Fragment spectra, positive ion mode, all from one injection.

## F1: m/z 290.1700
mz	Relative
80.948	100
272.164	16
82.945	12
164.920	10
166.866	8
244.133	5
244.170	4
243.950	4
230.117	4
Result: Not annotated. It comes off at 0.7 min.

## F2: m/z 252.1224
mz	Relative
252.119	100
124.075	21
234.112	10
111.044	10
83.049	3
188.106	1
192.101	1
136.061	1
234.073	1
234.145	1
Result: Unknown. It comes off at 1.3 min.

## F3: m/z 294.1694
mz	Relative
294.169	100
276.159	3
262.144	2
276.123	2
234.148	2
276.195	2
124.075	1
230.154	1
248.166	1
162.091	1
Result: Ion formula C16H24NO4+; adduct and structure open. It comes off at 0.6 min.
Annotated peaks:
- 124.075: C7H10NO+
- 162.091: C10H12NO+
- 230.154: C15H20NO+ loss of CH2O2 + H2O
- 234.148: C14H20NO2+ loss of C2H4O2
- 262.144: C15H20NO3+ loss of CH4O
- 276.159: C16H22NO3+ loss of H2O
- 294.169: C16H24NO4+ (precursor)
